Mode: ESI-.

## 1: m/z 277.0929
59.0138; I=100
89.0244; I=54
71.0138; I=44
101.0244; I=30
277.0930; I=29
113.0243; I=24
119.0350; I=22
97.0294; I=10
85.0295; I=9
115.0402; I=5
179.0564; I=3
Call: Likely formula C11H18O8 ([M-H]-, ion C11H17O8-). (p = 0.99). Collision energy 27.5.
Peaks:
m/z 277.0930 precursor
m/z 119.0350 C4H7O4- (loss of C7H10O4)
m/z 115.0402 C5H7O3- (loss of C6H10O5)
m/z 113.0243 C5H5O3- (loss of C6H12O5)
m/z 101.0244 C4H5O3- (loss of C7H12O5)
m/z 97.0294 C5H5O2- (loss of C6H12O6)
m/z 89.0244 C3H5O3- (loss of C8H12O5)
m/z 85.0295 C4H5O2- (loss of C7H12O6)
m/z 71.0138 C3H3O2-
m/z 59.0138 C2H3O2-

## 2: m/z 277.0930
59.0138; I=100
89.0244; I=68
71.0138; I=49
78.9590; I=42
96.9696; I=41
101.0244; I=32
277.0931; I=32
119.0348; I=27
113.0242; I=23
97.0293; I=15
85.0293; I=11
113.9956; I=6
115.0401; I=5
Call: Likely formula C11H18O8 ([M-H]-, ion C11H17O8-). (p = 0.96). Collision energy 27.5.
Peaks:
m/z 277.0931 precursor
m/z 119.0348 C4H7O4- (loss of C7H10O4)
m/z 115.0401 C5H7O3- (loss of C6H10O5)
m/z 113.0242 C5H5O3- (loss of C6H12O5)
m/z 101.0244 C4H5O3- (loss of C7H12O5)
m/z 97.0293 C5H5O2- (loss of C6H12O6)
m/z 89.0244 C3H5O3- (loss of C8H12O5)
m/z 85.0293 C4H5O2- (loss of C7H12O6)
m/z 71.0138 C3H3O2-
m/z 59.0138 C2H3O2-

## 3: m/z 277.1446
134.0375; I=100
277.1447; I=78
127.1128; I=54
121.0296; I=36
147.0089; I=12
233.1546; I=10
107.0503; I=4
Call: [M-H]-, C16H22O4, CCCCC(CC)COC(=O)c1ccccc1C(=O)O, MEHP [level 2] Alternative with the same formula: Dibutyl phthalate (CCCCOC(=O)c1ccccc1C(=O)OCCCC). Collision energy 27.5.
Peaks:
m/z 277.1447 precursor
m/z 233.1546 C15H21O2- (loss of CO2)
m/z 134.0375 C8H6O2-•
m/z 127.1128 C8H15O- (loss of C8H6O3)
m/z 121.0296 C7H5O2- (loss of C9H16O2)
m/z 107.0503 C7H7O- (loss of C9H14O3)

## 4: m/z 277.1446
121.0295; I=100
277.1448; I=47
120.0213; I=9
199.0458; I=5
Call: Likely formula C16H22O4 ([M-H]-, ion C16H21O4-). Class: Benzene and substituted derivatives. (p = 0.92). Collision energy 27.5.
Peaks:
m/z 277.1448 precursor
m/z 121.0295 C7H5O2- (loss of C9H16O2)

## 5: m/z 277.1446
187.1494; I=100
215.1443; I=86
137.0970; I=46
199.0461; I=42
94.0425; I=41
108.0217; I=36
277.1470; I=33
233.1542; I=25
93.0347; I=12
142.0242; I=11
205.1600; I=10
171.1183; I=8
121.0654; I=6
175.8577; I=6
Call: Likely formula C16H22O4 ([M-H]-, ion C16H21O4-). (p = 0.75). Collision energy 27.5.
Peaks:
m/z 277.1470 precursor
m/z 233.1542 C15H21O2- (loss of CO2)
m/z 215.1443 C15H19O- (loss of CH2O3)
m/z 205.1600 C14H21O- (loss of C2O3)
m/z 187.1494 C14H19- (loss of C2H2O4)
m/z 171.1183 C13H15- (loss of C3H6O4)
m/z 137.0970 C9H13O- (loss of C7H8O3)
m/z 121.0654 C8H9O- (loss of C8H12O3)
m/z 108.0217 C6H4O2-•
m/z 94.0425 C6H6O-•
m/z 93.0347 C6H5O- (loss of C10H16O3)

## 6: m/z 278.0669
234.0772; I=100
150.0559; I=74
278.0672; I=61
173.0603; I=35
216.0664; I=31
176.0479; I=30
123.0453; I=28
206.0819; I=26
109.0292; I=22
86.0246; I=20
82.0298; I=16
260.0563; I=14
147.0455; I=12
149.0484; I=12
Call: Likely formula C13H13NO6 ([M-H]-, ion C13H12NO6-). (p = 0.97). Collision energy 27.5.
Peaks:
m/z 278.0672 precursor
m/z 260.0563 C13H10NO5- (loss of H2O)
m/z 234.0772 C12H12NO4- (loss of CO2)
m/z 216.0664 C12H10NO3- (loss of CH2O3)
m/z 206.0819 C11H12NO3- (loss of C2O3)
m/z 176.0479 C10H8O3-•
m/z 173.0603 C11H9O2- (loss of C2H3NO4)
m/z 150.0559 C8H8NO2- (loss of C5H4O4)
m/z 149.0484 C8H7NO2-•
m/z 147.0455 C9H7O2- (loss of C4H5NO4)
m/z 123.0453 C7H7O2- (loss of C6H5NO4)
m/z 109.0292 C6H5O2- (loss of C7H7NO4)
m/z 86.0246 C3H4NO2- (loss of C10H8O4)
m/z 82.0298 C4H4NO- (loss of C9H8O5)

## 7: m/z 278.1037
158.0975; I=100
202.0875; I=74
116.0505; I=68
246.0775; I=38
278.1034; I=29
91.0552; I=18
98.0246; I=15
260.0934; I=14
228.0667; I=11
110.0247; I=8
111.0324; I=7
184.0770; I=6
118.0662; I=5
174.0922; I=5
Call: Likely formula C14H17NO5 ([M-H]-, ion C14H16NO5-). (p = 1.00). Collision energy 27.5.
Peaks:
m/z 278.1034 precursor
m/z 260.0934 C14H14NO4- (loss of H2O)
m/z 246.0775 C13H12NO4- (loss of CH4O)
m/z 228.0667 C13H10NO3- (loss of CH6O2)
m/z 202.0875 C12H12NO2- (loss of C2H4O3)
m/z 184.0770 C12H10NO- (loss of C2H6O4)
m/z 174.0922 C11H12NO- (loss of C3H4O4)
m/z 158.0975 C11H12N- (loss of C3H4O5)
m/z 118.0662 C8H8N- (loss of C6H8O5)
m/z 116.0505 C8H6N- (loss of C6H10O5)
m/z 110.0247 C5H4NO2- (loss of C9H12O3)
m/z 98.0246 C4H4NO2- (loss of C10H12O3)
m/z 91.0552 C7H7- (loss of C7H9NO5)
Possible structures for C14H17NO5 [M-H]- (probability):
COC(=O)C(Cc1ccccc1)NC(=O)CCC(=O)O (in silico): 0.24
something else: 0.76

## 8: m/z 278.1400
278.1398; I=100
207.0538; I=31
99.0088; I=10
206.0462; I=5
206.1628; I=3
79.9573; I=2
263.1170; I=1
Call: Tentative composition C15H20NO4-. (p = 0.73). Collision energy 27.5.
Peaks:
m/z 278.1398 precursor
m/z 207.0538 C10H9NO4-•
m/z 206.0462 C10H8NO4- (loss of C5H12)
m/z 99.0088 C4H3O3- (loss of C11H17NO)
Possible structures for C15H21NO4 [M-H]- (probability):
N-hydroxy-3-(4-methoxy-3-pentoxyphenyl)prop-2-enamide, CCCCCOc1cc(C=CC(=O)NO)ccc1OC: 0.18
N-hydroxy-3-(3-methoxy-4-pentoxyphenyl)prop-2-enamide, CCCCCOc1ccc(C=CC(=O)NO)cc1OC: 0.05
something else: 0.77

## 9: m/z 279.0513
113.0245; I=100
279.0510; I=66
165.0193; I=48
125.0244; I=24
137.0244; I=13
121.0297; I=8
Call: Tentative composition C13H11O7-. (p = 0.87). Collision energy 27.5.
Peaks:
m/z 279.0510 precursor
m/z 165.0193 C8H5O4- (loss of C5H6O3)
m/z 137.0244 C7H5O3- (loss of C6H6O4)
m/z 125.0244 C6H5O3- (loss of C7H6O4)
m/z 121.0297 C7H5O2- (loss of C6H6O5)
m/z 113.0245 C5H5O3- (loss of C8H6O4)

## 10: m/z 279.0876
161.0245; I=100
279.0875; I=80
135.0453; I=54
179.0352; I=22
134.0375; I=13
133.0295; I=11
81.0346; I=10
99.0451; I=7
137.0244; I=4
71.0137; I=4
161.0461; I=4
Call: Composition C14H15O6-; not identified further. (p = 1.00). Collision energy 27.5.
Peaks:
m/z 279.0875 precursor
m/z 179.0352 C9H7O4- (loss of C5H8O2)
m/z 161.0245 C9H5O3- (loss of C5H10O3)
m/z 137.0244 C7H5O3- (loss of C7H10O3)
m/z 135.0453 C8H7O2- (loss of C6H8O4)
m/z 134.0375 C8H6O2-•
m/z 133.0295 C8H5O2- (loss of C6H10O4)
m/z 99.0451 C5H7O2- (loss of C9H8O4)
m/z 81.0346 C5H5O- (loss of C9H10O5)

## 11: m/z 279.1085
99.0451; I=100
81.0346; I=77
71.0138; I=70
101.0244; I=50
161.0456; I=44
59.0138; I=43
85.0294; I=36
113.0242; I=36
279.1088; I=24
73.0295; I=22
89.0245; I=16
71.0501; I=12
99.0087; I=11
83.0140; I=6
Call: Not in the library, but it fragments like Benzenepentanoic acid, beta-(hexopyranosyloxy)- (O=C(O)CC(CCc1ccccc1)OC1OC(CO)C(O)C(O)C1O) offset by -76.0313 = -C6H4. (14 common, 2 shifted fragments) Ion C11H19O8-, neutral C11H20O8. Treat the relationship as a lead only. Collision energy 27.5.
Peaks:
m/z 279.1088 precursor
m/z 161.0456 C6H9O5- (loss of C5H10O3)
m/z 113.0242 C5H5O3- (loss of C6H14O5)
m/z 101.0244 C4H5O3- (loss of C7H14O5)
m/z 99.0451 C5H7O2- (loss of C6H12O6)
m/z 89.0245 C3H5O3- (loss of C8H14O5)
m/z 85.0294 C4H5O2- (loss of C7H14O6)
m/z 83.0140 C4H3O2- (loss of C7H16O6)
m/z 81.0346 C5H5O- (loss of C6H14O7)
m/z 73.0295 C3H5O2-
m/z 71.0138 C3H3O2-
m/z 59.0138 C2H3O2-

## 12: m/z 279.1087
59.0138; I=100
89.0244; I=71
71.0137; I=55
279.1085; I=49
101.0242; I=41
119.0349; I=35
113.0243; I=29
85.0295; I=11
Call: Likely formula C11H20O8 ([M-H]-, ion C11H19O8-). (p = 0.98). Collision energy 27.5.
Peaks:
m/z 279.1085 precursor
m/z 119.0349 C4H7O4- (loss of C7H12O4)
m/z 113.0243 C5H5O3- (loss of C6H14O5)
m/z 101.0242 C4H5O3- (loss of C7H14O5)
m/z 89.0244 C3H5O3- (loss of C8H14O5)
m/z 85.0295 C4H5O2- (loss of C7H14O6)
m/z 71.0137 C3H3O2-
m/z 59.0138 C2H3O2-

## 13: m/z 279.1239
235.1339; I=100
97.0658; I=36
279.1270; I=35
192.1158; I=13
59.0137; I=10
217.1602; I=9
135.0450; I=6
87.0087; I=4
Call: Composition C15H19O5-; not identified further. (p = 0.99). Collision energy 27.5.
Peaks:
m/z 279.1270 precursor
m/z 235.1339 C14H19O3- (loss of CO2)
m/z 192.1158 C12H16O2-•
m/z 135.0450 C8H7O2- (loss of C7H12O3)
m/z 97.0658 C6H9O- (loss of C9H10O4)
m/z 59.0137 C2H3O2-

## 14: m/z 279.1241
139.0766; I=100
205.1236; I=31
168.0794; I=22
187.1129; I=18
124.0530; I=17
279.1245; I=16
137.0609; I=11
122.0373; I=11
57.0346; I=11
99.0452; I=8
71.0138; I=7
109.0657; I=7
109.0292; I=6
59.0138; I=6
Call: Likely formula C15H20O5 ([M-H]-, ion C15H19O5-). (p = 0.98). Collision energy 27.5.
Peaks:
m/z 279.1245 precursor
m/z 205.1236 C13H17O2- (loss of C2H2O3)
m/z 187.1129 C13H15O- (loss of C2H4O4)
m/z 168.0794 C9H12O3-•
m/z 139.0766 C8H11O2- (loss of C7H8O3)
m/z 137.0609 C8H9O2- (loss of C7H10O3)
m/z 124.0530 C7H8O2-•
m/z 122.0373 C7H6O2-•
m/z 109.0657 C7H9O- (loss of C8H10O4)
m/z 109.0292 C6H5O2- (loss of C9H14O3)
m/z 99.0452 C5H7O2- (loss of C10H12O3)
m/z 71.0138 C3H3O2-
m/z 59.0138 C2H3O2-
m/z 57.0346 C3H5O-
Possible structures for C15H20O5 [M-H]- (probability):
Phaseic acid, CC(C=CC1(O)C2(C)COC1(C)CC(=O)C2)=CC(=O)O: 0.27
CC(C=CC12OCC1(O)CC(=O)CC2(C)C)=CC(=O)O: 0.04
something else: 0.69

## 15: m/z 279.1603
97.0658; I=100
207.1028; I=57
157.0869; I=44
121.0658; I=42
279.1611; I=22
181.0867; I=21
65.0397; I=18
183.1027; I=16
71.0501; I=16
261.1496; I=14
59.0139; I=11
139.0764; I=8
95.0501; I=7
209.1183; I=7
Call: Composition C16H23O4-; not identified further. (p = 1.00). Collision energy 27.5.
Peaks:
m/z 279.1611 precursor
m/z 261.1496 C16H21O3- (loss of H2O)
m/z 209.1183 C12H17O3- (loss of C4H6O)
m/z 207.1028 C12H15O3- (loss of C4H8O)
m/z 183.1027 C10H15O3- (loss of C6H8O)
m/z 181.0867 C10H13O3- (loss of C6H10O)
m/z 157.0869 C8H13O3- (loss of C8H10O)
m/z 139.0764 C8H11O2- (loss of C8H12O2)
m/z 121.0658 C8H9O- (loss of C8H14O3)
m/z 97.0658 C6H9O- (loss of C10H14O3)
m/z 95.0501 C6H7O- (loss of C10H16O3)
m/z 71.0501 C4H7O-
m/z 65.0397 C5H5-
m/z 59.0139 C2H3O2-

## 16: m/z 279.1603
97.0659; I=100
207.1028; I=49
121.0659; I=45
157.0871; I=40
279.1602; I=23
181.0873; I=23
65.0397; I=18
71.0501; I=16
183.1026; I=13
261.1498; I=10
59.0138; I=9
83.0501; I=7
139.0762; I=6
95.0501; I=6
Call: Composition C16H23O4-; not identified further. (p = 1.00). Collision energy 27.5.
Peaks:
m/z 279.1602 precursor
m/z 261.1498 C16H21O3- (loss of H2O)
m/z 207.1028 C12H15O3- (loss of C4H8O)
m/z 183.1026 C10H15O3- (loss of C6H8O)
m/z 181.0873 C10H13O3- (loss of C6H10O)
m/z 157.0871 C8H13O3- (loss of C8H10O)
m/z 139.0762 C8H11O2- (loss of C8H12O2)
m/z 121.0659 C8H9O- (loss of C8H14O3)
m/z 97.0659 C6H9O- (loss of C10H14O3)
m/z 95.0501 C6H7O- (loss of C10H16O3)
m/z 83.0501 C5H7O- (loss of C11H16O3)
m/z 71.0501 C4H7O-
m/z 65.0397 C5H5-
m/z 59.0138 C2H3O2-

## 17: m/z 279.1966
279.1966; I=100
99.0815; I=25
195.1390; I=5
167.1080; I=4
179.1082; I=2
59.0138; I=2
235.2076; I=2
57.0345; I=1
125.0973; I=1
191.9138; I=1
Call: Composition C17H27O3-; not identified further. (p = 1.00). Collision energy 27.5.
Peaks:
m/z 279.1966 precursor
m/z 235.2076 C16H27O- (loss of CO2)
m/z 195.1390 C12H19O2- (loss of C5H8O)
m/z 179.1082 C11H15O2- (loss of C6H12O)
m/z 167.1080 C10H15O2- (loss of C7H12O)
m/z 125.0973 C8H13O- (loss of C9H14O2)
m/z 99.0815 C6H11O- (loss of C11H16O2)
m/z 59.0138 C2H3O2-
m/z 57.0345 C3H5O-

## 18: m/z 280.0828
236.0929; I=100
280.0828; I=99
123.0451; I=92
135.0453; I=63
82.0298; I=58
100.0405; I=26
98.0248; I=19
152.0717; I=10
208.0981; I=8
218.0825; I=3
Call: Composition C13H14NO6-; not identified further. (p = 1.00). Collision energy 27.5.
Peaks:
m/z 280.0828 precursor
m/z 236.0929 C12H14NO4- (loss of CO2)
m/z 208.0981 C11H14NO3- (loss of C2O3)
m/z 152.0717 C8H10NO2- (loss of C5H4O4)
m/z 135.0453 C8H7O2- (loss of C5H7NO4)
m/z 123.0451 C7H7O2- (loss of C6H7NO4)
m/z 100.0405 C4H6NO2- (loss of C9H8O4)
m/z 98.0248 C4H4NO2- (loss of C9H10O4)
m/z 82.0298 C4H4NO- (loss of C9H10O5)

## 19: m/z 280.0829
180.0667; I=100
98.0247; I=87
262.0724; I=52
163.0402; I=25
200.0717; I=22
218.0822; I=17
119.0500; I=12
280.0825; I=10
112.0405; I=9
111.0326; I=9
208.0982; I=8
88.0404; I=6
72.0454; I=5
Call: Composition C13H14NO6-; not identified further. (p = 1.00). Collision energy 27.5.
Peaks:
m/z 280.0825 precursor
m/z 262.0724 C13H12NO5- (loss of H2O)
m/z 218.0822 C12H12NO3- (loss of CH2O3)
m/z 208.0982 C11H14NO3- (loss of C2O3)
m/z 200.0717 C12H10NO2- (loss of CH4O4)
m/z 180.0667 C9H10NO3- (loss of C4H4O3)
m/z 163.0402 C9H7O3- (loss of C4H7NO3)
m/z 119.0500 C8H7O- (loss of C5H7NO5)
m/z 112.0405 C5H6NO2- (loss of C8H8O4)
m/z 98.0247 C4H4NO2- (loss of C9H10O4)
m/z 88.0404 C3H6NO2- (loss of C10H8O4)
m/z 72.0454 C3H6NO-

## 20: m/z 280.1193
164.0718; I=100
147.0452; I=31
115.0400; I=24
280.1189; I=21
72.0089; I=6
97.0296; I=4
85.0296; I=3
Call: Tentative composition C14H18NO5-. (p = 0.87). Collision energy 27.5.
Peaks:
m/z 280.1189 precursor
m/z 164.0718 C9H10NO2- (loss of C5H8O3)
m/z 147.0452 C9H7O2- (loss of C5H11NO3)
m/z 115.0400 C5H7O3- (loss of C9H11NO2)
m/z 97.0296 C5H5O2- (loss of C9H13NO3)
m/z 72.0089 C2H2NO2-

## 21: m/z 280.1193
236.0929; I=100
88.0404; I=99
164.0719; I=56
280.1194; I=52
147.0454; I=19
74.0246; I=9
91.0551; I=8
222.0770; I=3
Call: Likely formula C14H19NO5 ([M-H]-, ion C14H18NO5-). (p = 0.98). Collision energy 27.5.
Peaks:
m/z 280.1194 precursor
m/z 236.0929 C12H14NO4- (loss of C2H4O)
m/z 164.0719 C9H10NO2- (loss of C5H8O3)
m/z 147.0454 C9H7O2- (loss of C5H11NO3)
m/z 91.0551 C7H7- (loss of C7H11NO5)
m/z 88.0404 C3H6NO2- (loss of C11H12O3)
m/z 74.0246 C2H4NO2-
Possible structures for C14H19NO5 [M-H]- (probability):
CC(O)C(C)(O)C(=O)NC(Cc1ccccc1)C(=O)O (in silico): 0.18
something else: 0.82

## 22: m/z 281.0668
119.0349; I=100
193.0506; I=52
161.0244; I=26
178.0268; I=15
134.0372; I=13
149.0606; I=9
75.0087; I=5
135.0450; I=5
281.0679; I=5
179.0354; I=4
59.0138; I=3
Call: Composition C13H13O7-; not identified further. Class: Cinnamic acids and derivatives. (p = 1.00). Collision energy 27.5.
Peaks:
m/z 281.0679 precursor
m/z 193.0506 C10H9O4- (loss of C3H4O3)
m/z 178.0268 C9H6O4-•
m/z 161.0244 C9H5O3- (loss of C4H8O4)
m/z 149.0606 C9H9O2- (loss of C4H4O5)
m/z 135.0450 C8H7O2- (loss of C5H6O5)
m/z 134.0372 C8H6O2-•
m/z 119.0349 C4H7O4- (loss of C9H6O3)
m/z 75.0087 C2H3O3-

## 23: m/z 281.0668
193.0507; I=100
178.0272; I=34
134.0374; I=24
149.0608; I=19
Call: Likely formula C13H14O7 ([M-H]-, ion C13H13O7-). (p = 0.99). Collision energy 27.5.
Peaks:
m/z 193.0507 C10H9O4- (loss of C3H4O3)
m/z 178.0272 C9H6O4-•
m/z 149.0608 C9H9O2- (loss of C4H4O5)
m/z 134.0374 C8H6O2-•

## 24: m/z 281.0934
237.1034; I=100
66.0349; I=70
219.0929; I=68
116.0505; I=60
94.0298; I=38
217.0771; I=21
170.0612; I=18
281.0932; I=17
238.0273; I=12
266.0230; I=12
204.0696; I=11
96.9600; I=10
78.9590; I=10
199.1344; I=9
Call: Likely formula C16H14N2O3 ([M-H]-, ion C16H13N2O3-). (p = 0.96). Collision energy 27.5.
Peaks:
m/z 281.0932 precursor
m/z 237.1034 C15H13N2O- (loss of CO2)
m/z 219.0929 C15H11N2- (loss of CH2O3)
m/z 217.0771 C15H9N2- (loss of CH2O2 + H2O)
m/z 204.0696 C14H8N2-•
m/z 170.0612 C11H8NO- (loss of C5H5NO2)
m/z 116.0505 C8H6N- (loss of C8H7NO3)
m/z 94.0298 C5H4NO- (loss of C11H9NO2)
m/z 66.0349 C4H4N-
Possible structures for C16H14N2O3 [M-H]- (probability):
O=C(O)C1Cc2c([nH]c3ccccc23)C(c2ccoc2)N1: 0.10
something else: 0.90

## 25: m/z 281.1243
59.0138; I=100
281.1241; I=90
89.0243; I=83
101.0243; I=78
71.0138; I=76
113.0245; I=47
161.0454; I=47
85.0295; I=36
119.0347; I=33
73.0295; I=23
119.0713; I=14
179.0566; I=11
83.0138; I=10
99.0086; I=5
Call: Composition C11H21O8-; not identified further. (p = 1.00). Collision energy 27.5.
Peaks:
m/z 281.1241 precursor
m/z 179.0566 C6H11O6- (loss of C5H10O2)
m/z 161.0454 C6H9O5- (loss of C5H12O3)
m/z 119.0713 C5H11O3- (loss of C6H10O5)
m/z 119.0347 C4H7O4- (loss of C7H14O4)
m/z 113.0245 C5H5O3- (loss of C6H16O5)
m/z 101.0243 C4H5O3- (loss of C7H16O5)
m/z 99.0086 C4H3O3- (loss of C7H18O5)
m/z 89.0243 C3H5O3- (loss of C8H16O5)
m/z 85.0295 C4H5O2- (loss of C7H16O6)
m/z 83.0138 C4H3O2- (loss of C7H18O6)
m/z 73.0295 C3H5O2-
m/z 71.0138 C3H3O2-
m/z 59.0138 C2H3O2-

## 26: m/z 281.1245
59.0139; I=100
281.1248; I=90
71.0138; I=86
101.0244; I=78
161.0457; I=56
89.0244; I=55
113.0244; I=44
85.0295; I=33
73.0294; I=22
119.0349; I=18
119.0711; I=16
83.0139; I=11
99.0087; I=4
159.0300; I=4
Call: Likely formula C11H22O8 ([M-H]-, ion C11H21O8-). (p = 0.98). Collision energy 27.5.
Peaks:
m/z 281.1248 precursor
m/z 161.0457 C6H9O5- (loss of C5H12O3)
m/z 119.0711 C5H11O3- (loss of C6H10O5)
m/z 119.0349 C4H7O4- (loss of C7H14O4)
m/z 113.0244 C5H5O3- (loss of C6H16O5)
m/z 101.0244 C4H5O3- (loss of C7H16O5)
m/z 99.0087 C4H3O3- (loss of C7H18O5)
m/z 89.0244 C3H5O3- (loss of C8H16O5)
m/z 85.0295 C4H5O2- (loss of C7H16O6)
m/z 83.0139 C4H3O2- (loss of C7H18O6)
m/z 73.0294 C3H5O2-
m/z 71.0138 C3H3O2-
m/z 59.0139 C2H3O2-
Possible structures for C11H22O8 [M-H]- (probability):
CC(O)C(O)CCOC1OC(CO)C(O)C(O)C1O: 0.06
CC(C)(O)C(O)COC1OC(CO)C(O)C(O)C1O (in silico): 0.05
something else: 0.89

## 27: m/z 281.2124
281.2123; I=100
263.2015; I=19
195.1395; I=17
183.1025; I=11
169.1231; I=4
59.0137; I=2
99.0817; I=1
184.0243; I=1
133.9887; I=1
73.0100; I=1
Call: Likely formula C17H30O3 ([M-H]-, ion C17H29O3-). (p = 0.84). Collision energy 27.5.
Peaks:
m/z 281.2123 precursor
m/z 263.2015 C17H27O2- (loss of H2O)
m/z 195.1395 C12H19O2- (loss of C5H10O)
m/z 183.1025 C10H15O3- (loss of C7H14)
m/z 169.1231 C10H17O2- (loss of C7H12O)
m/z 99.0817 C6H11O- (loss of C11H18O2)
m/z 59.0137 C2H3O2-

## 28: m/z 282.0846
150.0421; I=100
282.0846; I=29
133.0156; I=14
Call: Guanosine, C10H13N5O5, [M-H]-, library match (level 2). SMILES N=c1nc(O)c2ncn(C3OC(CO)C(O)C3O)c2[nH]1 Stereochemistry is not determined. Collision energy 27.5.
Peaks:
m/z 282.0846 precursor
m/z 150.0421 C5H4N5O- from *n1cnc2c(O)nc(=N)[nH]c21

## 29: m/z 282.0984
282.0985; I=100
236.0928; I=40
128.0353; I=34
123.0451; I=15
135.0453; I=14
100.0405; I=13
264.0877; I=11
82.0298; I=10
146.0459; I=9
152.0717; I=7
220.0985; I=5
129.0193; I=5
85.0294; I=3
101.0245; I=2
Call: Composition C13H16NO6-; not identified further. (p = 1.00). Collision energy 27.5.
Peaks:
m/z 282.0985 precursor
m/z 264.0877 C13H14NO5- (loss of H2O)
m/z 236.0928 C12H14NO4- (loss of CH2O2)
m/z 220.0985 C12H14NO3- (loss of CH2O3)
m/z 152.0717 C8H10NO2- (loss of C5H6O4)
m/z 146.0459 C5H8NO4- (loss of C8H8O2)
m/z 135.0453 C8H7O2- (loss of C5H9NO4)
m/z 129.0193 C5H5O4- (loss of C8H11NO2)
m/z 128.0353 C5H6NO3- (loss of C8H10O3)
m/z 123.0451 C7H7O2- (loss of C6H9NO4)
m/z 101.0245 C4H5O3- (loss of C9H11NO3)
m/z 100.0405 C4H6NO2- (loss of C9H10O4)
m/z 85.0294 C4H5O2- (loss of C9H11NO4)
m/z 82.0298 C4H4NO-

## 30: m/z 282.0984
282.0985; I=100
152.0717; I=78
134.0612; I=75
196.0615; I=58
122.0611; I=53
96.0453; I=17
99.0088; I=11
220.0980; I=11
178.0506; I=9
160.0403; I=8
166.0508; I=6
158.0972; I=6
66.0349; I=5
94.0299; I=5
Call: Composition C13H16NO6-; not identified further. (p = 0.99). Collision energy 27.5.
Peaks:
m/z 282.0985 precursor
m/z 220.0980 C12H14NO3- (loss of CH2O3)
m/z 196.0615 C9H10NO4- (loss of C4H6O2)
m/z 178.0506 C9H8NO3- (loss of C4H8O3)
m/z 166.0508 C8H8NO3- (loss of C5H8O3)
m/z 160.0403 C9H6NO2- (loss of C4H10O4)
m/z 158.0972 C11H12N- (loss of C2H4O6)
m/z 152.0717 C8H10NO2- (loss of C5H6O4)
m/z 134.0612 C8H8NO- (loss of C5H8O5)
m/z 122.0611 C7H8NO- (loss of C6H8O5)
m/z 99.0088 C4H3O3- (loss of C9H13NO3)
m/z 96.0453 C5H6NO- (loss of C8H10O5)
m/z 94.0299 C5H4NO- (loss of C8H12O5)
m/z 66.0349 C4H4N-

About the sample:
Source given for the study: Coptis chinensis
Acquired on: Q Exactive
Title: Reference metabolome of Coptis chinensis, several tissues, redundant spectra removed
